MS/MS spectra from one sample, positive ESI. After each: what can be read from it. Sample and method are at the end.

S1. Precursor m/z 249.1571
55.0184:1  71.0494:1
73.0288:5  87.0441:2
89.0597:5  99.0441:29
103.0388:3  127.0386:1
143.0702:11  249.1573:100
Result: Ion formula C12H22N2NaO2+; adduct and structure open. This ion alone may not settle the call. Observed at 1.3 min.
Peaks:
  73.0288 C3H5O2+
  87.0441 C4H7O2+
  99.0441 C5H7O2+
  249.1573 C12H22N2NaO2+ precursor

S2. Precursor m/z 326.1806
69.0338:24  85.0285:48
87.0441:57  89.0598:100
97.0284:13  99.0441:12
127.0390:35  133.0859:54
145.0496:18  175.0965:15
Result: Ion C13H28NO8+, likely [M+NH4]+ of C13H24O8; structure open. Observed at 1.4 min.
Peaks:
  69.0338 C4H5O+
  85.0285 C4H5O2+
  87.0441 C4H7O2+
  89.0598 C4H9O2+
  97.0284 C5H5O2+
  99.0441 C5H7O2+
  127.0390 C6H7O3+
  145.0496 C6H9O4+
  175.0965 C8H15O4+

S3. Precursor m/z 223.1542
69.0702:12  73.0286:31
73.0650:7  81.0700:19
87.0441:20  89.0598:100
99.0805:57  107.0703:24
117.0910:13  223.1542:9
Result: Ion C10H23O5+, likely [M+H]+ of C10H22O5; structure open. Observed at 1.5 min.
Peaks:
  69.0702 C5H9+
  73.0286 C3H5O2+
  73.0650 C4H9O+
  81.0700 C6H9+
  87.0441 C4H7O2+
  89.0598 C4H9O2+
  99.0805 C6H11O+
  107.0703 C4H11O3+
  117.0910 C6H13O2+
  223.1542 C10H23O5+ precursor
Ranked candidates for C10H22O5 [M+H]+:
  2-ethyl-2-[2-(2-hydroxyethoxy)ethoxymethyl]propane-1,3-diol, CCC(CO)(CO)COCCOCCO 0.45
  none of these 0.55

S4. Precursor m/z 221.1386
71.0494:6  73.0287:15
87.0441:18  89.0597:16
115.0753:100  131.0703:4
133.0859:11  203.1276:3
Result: Ion C10H21O5+, likely [M+H]+ of C10H20O5; structure open. Observed at 1.5 min.
Peaks:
  71.0494 C4H7O+
  73.0287 C3H5O2+
  87.0441 C4H7O2+
  89.0597 C4H9O2+
  115.0753 C6H11O2+
Ranked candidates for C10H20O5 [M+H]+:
  4-[2-[2-(2-hydroxyethoxy)ethoxy]ethoxy]butan-2-one, CC(=O)CCOCCOCCOCCO 0.46
  2-[2-[2-(2-ethenoxyethoxy)ethoxy]ethoxy]ethanol, C=COCCOCCOCCOCCO 0.09
  none of these 0.45

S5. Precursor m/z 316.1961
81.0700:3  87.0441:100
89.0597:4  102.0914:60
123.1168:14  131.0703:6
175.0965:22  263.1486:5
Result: Ion formula C12H30NO8+; adduct and structure open. This ion alone may not settle the call. Observed at 1.6 min.
Peaks:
  87.0441 C4H7O2+
  89.0597 C4H9O2+
  102.0914 C5H12NO+
  123.1168 C9H15+
  131.0703 C6H11O3+
  263.1486 C12H23O6+

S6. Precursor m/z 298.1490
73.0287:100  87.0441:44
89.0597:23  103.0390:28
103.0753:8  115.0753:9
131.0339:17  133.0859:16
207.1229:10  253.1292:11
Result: Best ion formula, uncertain: C11H24NO8+. Observed at 1.6 min.
Peaks:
  73.0287 C3H5O2+
  87.0441 C4H7O2+
  89.0597 C4H9O2+
  103.0390 C4H7O3+
  103.0753 C5H11O2+
  115.0753 C6H11O2+
  131.0339 C5H7O4+
  207.1229 C9H19O5+
  253.1292 C10H21O7+
Ranked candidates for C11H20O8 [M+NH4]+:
  O=COCCOCCOCCOCCOCC(=O)O (in silico) 0.10
  none of these 0.90

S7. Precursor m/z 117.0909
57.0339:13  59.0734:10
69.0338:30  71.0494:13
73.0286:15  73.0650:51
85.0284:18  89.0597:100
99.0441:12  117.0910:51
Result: Ion formula C6H13O2+; adduct and structure open. Possibly formed in the source. Observed at 1.8 min.
Peaks:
  57.0339 C3H5O+
  69.0338 C4H5O+
  71.0494 C4H7O+
  73.0286 C3H5O2+
  73.0650 C4H9O+
  89.0597 C4H9O2+
  117.0910 C6H13O2+ precursor

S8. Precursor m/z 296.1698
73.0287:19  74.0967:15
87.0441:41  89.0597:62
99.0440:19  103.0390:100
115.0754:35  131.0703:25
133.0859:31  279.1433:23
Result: Ion formula C12H26NO7+; adduct and structure open. Observed at 1.8 min.
Peaks:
  73.0287 C3H5O2+
  87.0441 C4H7O2+
  89.0597 C4H9O2+
  99.0440 C5H7O2+
  103.0390 C4H7O3+
  115.0754 C6H11O2+
  131.0703 C6H11O3+
  279.1433 C12H23O7+

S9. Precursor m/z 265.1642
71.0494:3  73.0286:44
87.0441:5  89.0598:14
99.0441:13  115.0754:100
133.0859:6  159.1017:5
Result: Ion formula C12H25O6+; adduct and structure open. Observed at 1.8 min.
Peaks:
  73.0286 C3H5O2+
  87.0441 C4H7O2+
  89.0598 C4H9O2+
  99.0441 C5H7O2+
  115.0754 C6H11O2+
  159.1017 C8H15O3+

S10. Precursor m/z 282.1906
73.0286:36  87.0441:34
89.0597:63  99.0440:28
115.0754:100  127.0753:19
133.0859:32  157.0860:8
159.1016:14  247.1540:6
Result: Ion C12H28NO6+, likely [M+NH4]+ of C12H24O6; structure open. Observed at 1.8 min.
Peaks:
  73.0286 C3H5O2+
  87.0441 C4H7O2+
  89.0597 C4H9O2+
  99.0440 C5H7O2+
  115.0754 C6H11O2+
  127.0753 C7H11O2+
  247.1540 C12H23O5+

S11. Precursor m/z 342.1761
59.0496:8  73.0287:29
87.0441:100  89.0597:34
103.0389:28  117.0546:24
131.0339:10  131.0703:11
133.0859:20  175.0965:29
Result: Best ion formula, uncertain: C13H28NO9+. Observed at 1.9 min.
Peaks:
  59.0496 C3H7O+
  73.0287 C3H5O2+
  87.0441 C4H7O2+
  89.0597 C4H9O2+
  103.0389 C4H7O3+
  117.0546 C5H9O3+
  131.0339 C5H7O4+
  131.0703 C6H11O3+
  175.0965 C8H15O4+

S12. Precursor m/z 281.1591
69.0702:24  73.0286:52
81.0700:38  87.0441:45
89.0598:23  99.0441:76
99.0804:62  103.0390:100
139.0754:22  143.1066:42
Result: Ion formula C12H25O7+; adduct and structure open. Observed at 1.9 min.
Peaks:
  69.0702 C5H9+
  73.0286 C3H5O2+
  81.0700 C6H9+
  87.0441 C4H7O2+
  89.0598 C4H9O2+
  99.0441 C5H7O2+
  99.0804 C6H11O+
  103.0390 C4H7O3+
  139.0754 C8H11O2+
  143.1066 C8H15O2+

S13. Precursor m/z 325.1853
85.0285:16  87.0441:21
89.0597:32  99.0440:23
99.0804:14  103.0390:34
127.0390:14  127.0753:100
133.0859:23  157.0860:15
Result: Ion C14H29O8+, likely [M+H]+ of C14H28O8; structure open. Observed at 1.9 min.
Peaks:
  85.0285 C4H5O2+
  87.0441 C4H7O2+
  89.0597 C4H9O2+
  99.0440 C5H7O2+
  99.0804 C6H11O+
  103.0390 C4H7O3+
  127.0390 C6H7O3+
  127.0753 C7H11O2+
  157.0860 C8H13O3+
Ranked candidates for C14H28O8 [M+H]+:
  formylmethyl hexaethylene glycol, O=CCOCCOCCOCCOCCOCCOCCO 0.10
  none of these 0.90

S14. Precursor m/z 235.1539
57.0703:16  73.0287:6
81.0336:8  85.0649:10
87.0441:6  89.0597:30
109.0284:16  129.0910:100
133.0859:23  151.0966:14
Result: Ion formula C11H23O5+; adduct and structure open. Class: Organooxygen compounds. Observed at 1.9 min.
Peaks:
  57.0703 C4H9+
  73.0287 C3H5O2+
  81.0336 C5H5O+
  85.0649 C5H9O+
  87.0441 C4H7O2+
  89.0597 C4H9O2+
  109.0284 C6H5O2+
  129.0910 C7H13O2+
  151.0966 C6H15O4+

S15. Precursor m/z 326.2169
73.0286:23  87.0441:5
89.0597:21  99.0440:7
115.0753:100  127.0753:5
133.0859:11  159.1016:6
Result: Ion C14H32NO7+, likely [M+NH4]+ of C14H28O7; structure open. Observed at 1.9 min.
Peaks:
  73.0286 C3H5O2+
  87.0441 C4H7O2+
  89.0597 C4H9O2+
  99.0440 C5H7O2+
  115.0753 C6H11O2+
  127.0753 C7H11O2+
  159.1016 C8H15O3+
Ranked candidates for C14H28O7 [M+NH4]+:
  CC(=O)CCOCCOCCOCCOCCOCCO 0.41
  C=COCCOCCOCCOCCOCCOCCO 0.26
  CCCC(=O)OCCOCCOCCOCCOCCO 0.03
  none of these 0.30

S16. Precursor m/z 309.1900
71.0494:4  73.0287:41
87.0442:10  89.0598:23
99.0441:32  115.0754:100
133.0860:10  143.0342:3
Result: Ion C14H29O7+, likely [M+H]+ of C14H28O7; structure open. Observed at 2.0 min.
Peaks:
  73.0287 C3H5O2+
  87.0442 C4H7O2+
  89.0598 C4H9O2+
  99.0441 C5H7O2+
  115.0754 C6H11O2+

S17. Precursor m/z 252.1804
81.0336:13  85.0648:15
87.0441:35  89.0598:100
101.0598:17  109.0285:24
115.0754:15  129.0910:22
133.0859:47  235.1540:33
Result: Ion formula C11H26NO5+; adduct and structure open. Observed at 2.0 min.
Peaks:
  81.0336 C5H5O+
  85.0648 C5H9O+
  87.0441 C4H7O2+
  89.0598 C4H9O2+
  101.0598 C5H9O2+
  109.0285 C6H5O2+
  115.0754 C6H11O2+
  129.0910 C7H13O2+
  235.1540 C11H23O5+

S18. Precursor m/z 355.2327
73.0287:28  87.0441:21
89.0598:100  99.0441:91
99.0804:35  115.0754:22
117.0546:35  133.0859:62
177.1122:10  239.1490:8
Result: Ion C16H35O8+, likely [M+H]+ of C16H34O8; structure open. Observed at 2.0 min.
Peaks:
  73.0287 C3H5O2+
  87.0441 C4H7O2+
  89.0598 C4H9O2+
  99.0441 C5H7O2+
  99.0804 C6H11O+
  115.0754 C6H11O2+
  117.0546 C5H9O3+
  177.1122 C8H17O4+
  239.1490 C10H23O6+

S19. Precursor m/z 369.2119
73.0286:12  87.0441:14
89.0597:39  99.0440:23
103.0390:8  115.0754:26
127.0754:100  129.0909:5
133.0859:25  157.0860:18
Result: Ion C16H33O9+, likely [M+H]+ of C16H32O9; structure open. Observed at 2.0 min.
Peaks:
  73.0286 C3H5O2+
  87.0441 C4H7O2+
  89.0597 C4H9O2+
  99.0440 C5H7O2+
  103.0390 C4H7O3+
  115.0754 C6H11O2+
  127.0754 C7H11O2+
  129.0909 C7H13O2+
  157.0860 C8H13O3+

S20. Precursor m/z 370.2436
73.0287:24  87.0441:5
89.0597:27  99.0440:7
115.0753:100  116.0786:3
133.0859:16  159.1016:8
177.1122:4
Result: Ion C16H36NO8+, likely [M+NH4]+ of C16H32O8; structure open. Observed at 2.0 min.
Peaks:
  73.0287 C3H5O2+
  87.0441 C4H7O2+
  89.0597 C4H9O2+
  99.0440 C5H7O2+
  115.0753 C6H11O2+
  159.1016 C8H15O3+

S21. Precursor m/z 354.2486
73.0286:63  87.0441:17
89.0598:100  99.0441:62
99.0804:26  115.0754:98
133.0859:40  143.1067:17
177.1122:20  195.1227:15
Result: Ion C16H36NO7+, likely [M+NH4]+ of C16H32O7; structure open. Observed at 2.1 min.
Peaks:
  73.0286 C3H5O2+
  87.0441 C4H7O2+
  89.0598 C4H9O2+
  99.0441 C5H7O2+
  99.0804 C6H11O+
  115.0754 C6H11O2+
  143.1067 C8H15O2+
  177.1122 C8H17O4+
  195.1227 C8H19O5+

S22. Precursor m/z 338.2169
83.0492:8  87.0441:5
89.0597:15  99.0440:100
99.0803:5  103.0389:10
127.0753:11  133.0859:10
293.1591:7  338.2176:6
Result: Ion C15H32NO7+, likely [M+NH4]+ of C15H28O7; structure open. Observed at 2.1 min.
Peaks:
  83.0492 C5H7O+
  87.0441 C4H7O2+
  89.0597 C4H9O2+
  99.0440 C5H7O2+
  99.0803 C6H11O+
  103.0389 C4H7O3+
  127.0753 C7H11O2+
  293.1591 C13H25O7+
  338.2176 C15H32NO7+ precursor
Ranked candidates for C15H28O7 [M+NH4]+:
  C#CCOCCOCCOCCOCCOCCOCCO 0.26
  1,4,7,10,13,16-hexaoxacyclohenicosan-17-one, O=C1CCCCOCCOCCOCCOCCOCCO1 0.04
  none of these 0.70

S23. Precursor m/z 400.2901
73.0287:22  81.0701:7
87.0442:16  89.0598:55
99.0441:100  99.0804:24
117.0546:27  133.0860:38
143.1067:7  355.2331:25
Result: Ion C18H42NO8+, likely [M+NH4]+ of C18H38O8; structure open. Class: Organooxygen compounds. Observed at 2.1 min.
Peaks:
  73.0287 C3H5O2+
  81.0701 C6H9+
  87.0442 C4H7O2+
  89.0598 C4H9O2+
  99.0441 C5H7O2+
  99.0804 C6H11O+
  117.0546 C5H9O3+
  143.1067 C8H15O2+
  355.2331 C16H35O8+

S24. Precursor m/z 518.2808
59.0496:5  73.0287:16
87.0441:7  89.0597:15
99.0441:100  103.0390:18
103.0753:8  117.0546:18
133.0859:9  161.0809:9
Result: Ion C21H44NO13+, likely [M+NH4]+ of C21H40O13; structure open. Observed at 2.1 min.
Peaks:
  59.0496 C3H7O+
  73.0287 C3H5O2+
  87.0441 C4H7O2+
  89.0597 C4H9O2+
  99.0441 C5H7O2+
  103.0390 C4H7O3+
  103.0753 C5H11O2+
  117.0546 C5H9O3+
  161.0809 C7H13O4+

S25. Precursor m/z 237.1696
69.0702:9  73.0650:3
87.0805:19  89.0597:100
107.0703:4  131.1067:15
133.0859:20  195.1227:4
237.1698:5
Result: Ion formula C11H25O5+; adduct and structure open. Observed at 2.1 min.
Peaks:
  69.0702 C5H9+
  87.0805 C5H11O+
  89.0597 C4H9O2+
  131.1067 C7H15O2+
  237.1698 C11H25O5+ precursor

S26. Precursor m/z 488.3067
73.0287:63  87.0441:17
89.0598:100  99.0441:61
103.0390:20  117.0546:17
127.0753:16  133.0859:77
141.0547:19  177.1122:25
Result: Ion C21H46NO11+, likely [M+NH4]+ of C21H42O11; structure open. Observed at 2.1 min.
Peaks:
  73.0287 C3H5O2+
  87.0441 C4H7O2+
  89.0598 C4H9O2+
  99.0441 C5H7O2+
  103.0390 C4H7O3+
  117.0546 C5H9O3+
  127.0753 C7H11O2+
  141.0547 C7H9O3+
  177.1122 C8H17O4+
Ranked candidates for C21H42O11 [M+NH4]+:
  OCCOCCOCCOCCOCCOCCOCCOCCOCCOCC1CO1 0.13
  CCOC(=O)CCOCCOCCOCCOCCOCCOCCOCCOCCO 0.10
  none of these 0.77

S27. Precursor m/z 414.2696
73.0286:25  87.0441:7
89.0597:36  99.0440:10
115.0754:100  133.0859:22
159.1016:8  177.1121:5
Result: Ion C18H40NO9+, likely [M+NH4]+ of C18H36O9; structure open. Observed at 2.1 min.
Peaks:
  73.0286 C3H5O2+
  87.0441 C4H7O2+
  89.0597 C4H9O2+
  99.0440 C5H7O2+
  115.0754 C6H11O2+
  159.1016 C8H15O3+
  177.1121 C8H17O4+
Ranked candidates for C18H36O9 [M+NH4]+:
  C=COCCOCCOCCOCCOCCOCCOCCOCCO 0.17
  CCCC(=O)OCCOCCOCCOCCOCCOCCOCCO 0.08
  CC(=O)CCOCCOCCOCCOCCOCCOCCOCCO (in silico) 0.04
  none of these 0.71

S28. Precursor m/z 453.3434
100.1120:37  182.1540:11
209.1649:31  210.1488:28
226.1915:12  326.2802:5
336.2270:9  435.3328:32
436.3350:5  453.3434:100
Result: Ion formula C24H45N4O4+; adduct and structure open. Class: Lactams. Observed at 2.2 min.
Peaks:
  100.1120 C6H14N+
  182.1540 C11H20NO+
  209.1649 C12H21N2O+
  210.1488 C12H20NO2+
  226.1915 C12H24N3O+
  326.2802 C18H36N3O2+
  336.2270 C18H30N3O3+
  435.3328 C24H43N4O3+
  453.3434 C24H45N4O4+ precursor

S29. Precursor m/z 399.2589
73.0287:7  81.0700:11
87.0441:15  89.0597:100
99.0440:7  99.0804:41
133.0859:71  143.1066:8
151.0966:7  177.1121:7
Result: Ion formula C18H39O9+; adduct and structure open. Observed at 2.2 min.
Peaks:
  73.0287 C3H5O2+
  81.0700 C6H9+
  87.0441 C4H7O2+
  89.0597 C4H9O2+
  99.0440 C5H7O2+
  99.0804 C6H11O+
  143.1066 C8H15O2+
  151.0966 C6H15O4+
  177.1121 C8H17O4+

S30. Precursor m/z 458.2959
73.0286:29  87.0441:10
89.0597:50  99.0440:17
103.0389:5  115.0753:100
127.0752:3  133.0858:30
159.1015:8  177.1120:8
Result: Ion C20H44NO10+, likely [M+NH4]+ of C20H40O10; structure open. Observed at 2.2 min.
Peaks:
  73.0286 C3H5O2+
  87.0441 C4H7O2+
  89.0597 C4H9O2+
  99.0440 C5H7O2+
  103.0389 C4H7O3+
  115.0753 C6H11O2+
  159.1015 C8H15O3+
  177.1120 C8H17O4+
Ranked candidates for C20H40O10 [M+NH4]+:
  C=COCCOCCOCCOCCOCCOCCOCCOCCOCCO (in silico) 0.08
  CCCOC(=O)CCOCCOCCOCCOCCOCCOCCOCCO (in silico) 0.05
  none of these 0.87

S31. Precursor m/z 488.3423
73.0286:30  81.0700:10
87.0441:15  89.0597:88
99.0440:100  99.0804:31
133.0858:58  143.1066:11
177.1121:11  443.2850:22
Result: Ion C22H50NO10+, likely [M+NH4]+ of C22H46O10; structure open. Observed at 2.2 min.
Peaks:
  73.0286 C3H5O2+
  81.0700 C6H9+
  87.0441 C4H7O2+
  89.0597 C4H9O2+
  99.0440 C5H7O2+
  99.0804 C6H11O+
  143.1066 C8H15O2+
  177.1121 C8H17O4+
  443.2850 C20H43O10+

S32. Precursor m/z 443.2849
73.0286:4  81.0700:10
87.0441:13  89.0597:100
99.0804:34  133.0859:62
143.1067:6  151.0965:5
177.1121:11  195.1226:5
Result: Ion C20H43O10+, likely [M+H]+ of C20H42O10; structure open. Observed at 2.2 min.
Peaks:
  73.0286 C3H5O2+
  81.0700 C6H9+
  87.0441 C4H7O2+
  89.0597 C4H9O2+
  99.0804 C6H11O+
  143.1067 C8H15O2+
  151.0965 C6H15O4+
  177.1121 C8H17O4+
  195.1226 C8H19O5+
Ranked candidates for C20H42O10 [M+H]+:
  CCC(CO)(COCCOCCOCCO)COCCOCCOCCOCCO (in silico) 0.08
  CCC(COCCOCCO)(COCCOCCO)COCCOCCOCCO 0.07
  CCC(O)COCCOCCOCCOCCOCCOCCOCCOCCO 0.04
  OCCOCCOCCOCCOCCCCC(O)COCCOCCOCCO (in silico) 0.03
  none of these 0.78

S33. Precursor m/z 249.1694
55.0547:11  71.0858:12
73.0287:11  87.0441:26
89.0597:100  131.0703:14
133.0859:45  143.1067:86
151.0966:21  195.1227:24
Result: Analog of Tetraethyleneglycol monobutyl ether (CCCCOCCOCCOCCOCCO); mass difference -2.0157, -H2. That gives C12H24O5 ([M+H]+). The link is tentative. Observed at 2.3 min.
Peaks:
  55.0547 C4H7+
  87.0441 C4H7O2+
  89.0597 C4H9O2+
  131.0703 C6H11O3+
  143.1067 C8H15O2+
  151.0966 C6H15O4+
  195.1227 C8H19O5+

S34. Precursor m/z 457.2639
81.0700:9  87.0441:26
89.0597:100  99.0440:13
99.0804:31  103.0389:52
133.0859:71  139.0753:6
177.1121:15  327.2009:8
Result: Ion C20H41O11+, likely [M+H]+ of C20H40O11; structure open. Observed at 2.3 min.
Peaks:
  81.0700 C6H9+
  87.0441 C4H7O2+
  89.0597 C4H9O2+
  99.0440 C5H7O2+
  99.0804 C6H11O+
  103.0389 C4H7O3+
  139.0753 C8H11O2+
  177.1121 C8H17O4+
  327.2009 C14H31O8+

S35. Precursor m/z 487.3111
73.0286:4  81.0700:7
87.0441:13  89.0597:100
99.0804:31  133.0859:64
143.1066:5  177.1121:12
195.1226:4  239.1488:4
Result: Ion formula C22H47O11+; adduct and structure open. Observed at 2.3 min.
Peaks:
  81.0700 C6H9+
  87.0441 C4H7O2+
  89.0597 C4H9O2+
  99.0804 C6H11O+
  143.1066 C8H15O2+
  177.1121 C8H17O4+
  195.1226 C8H19O5+

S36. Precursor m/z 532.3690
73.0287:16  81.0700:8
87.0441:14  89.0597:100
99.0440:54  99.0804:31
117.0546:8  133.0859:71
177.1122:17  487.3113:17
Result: Ion C24H54NO11+, likely [M+NH4]+ of C24H50O11; structure open. Observed at 2.3 min.
Peaks:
  73.0287 C3H5O2+
  81.0700 C6H9+
  87.0441 C4H7O2+
  89.0597 C4H9O2+
  99.0440 C5H7O2+
  99.0804 C6H11O+
  117.0546 C5H9O3+
  177.1122 C8H17O4+
  487.3113 C22H47O11+
Ranked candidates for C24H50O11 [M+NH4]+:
  CCCCOCCOCCOCCOCCOCCOCCOCCOCCOCCOCCO 0.10
  CC(C)CC(O)COCCOCCOCCOCCOCCOCCOCCOCCOCCO 0.04
  none of these 0.86

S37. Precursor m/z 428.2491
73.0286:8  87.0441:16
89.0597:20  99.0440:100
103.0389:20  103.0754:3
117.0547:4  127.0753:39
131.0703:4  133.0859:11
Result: Ion C18H38NO10+, likely [M+NH4]+ of C18H34O10; structure open. Observed at 2.3 min.
Peaks:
  73.0286 C3H5O2+
  87.0441 C4H7O2+
  89.0597 C4H9O2+
  99.0440 C5H7O2+
  103.0389 C4H7O3+
  127.0753 C7H11O2+

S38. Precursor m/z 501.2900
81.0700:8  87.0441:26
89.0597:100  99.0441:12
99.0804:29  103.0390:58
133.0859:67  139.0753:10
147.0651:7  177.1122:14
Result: Ion C22H45O12+, likely [M+H]+ of C22H44O12; structure open. Observed at 2.3 min.
Peaks:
  81.0700 C6H9+
  87.0441 C4H7O2+
  89.0597 C4H9O2+
  99.0441 C5H7O2+
  99.0804 C6H11O+
  103.0390 C4H7O3+
  139.0753 C8H11O2+
  147.0651 C6H11O4+
  177.1122 C8H17O4+

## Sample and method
Source given for the study: environmental samples
Instrument: Q Exactive
Preparation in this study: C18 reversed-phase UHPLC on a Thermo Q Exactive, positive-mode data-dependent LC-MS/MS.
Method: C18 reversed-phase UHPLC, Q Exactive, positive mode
Project: EMP 500 Metabolomics
MassIVE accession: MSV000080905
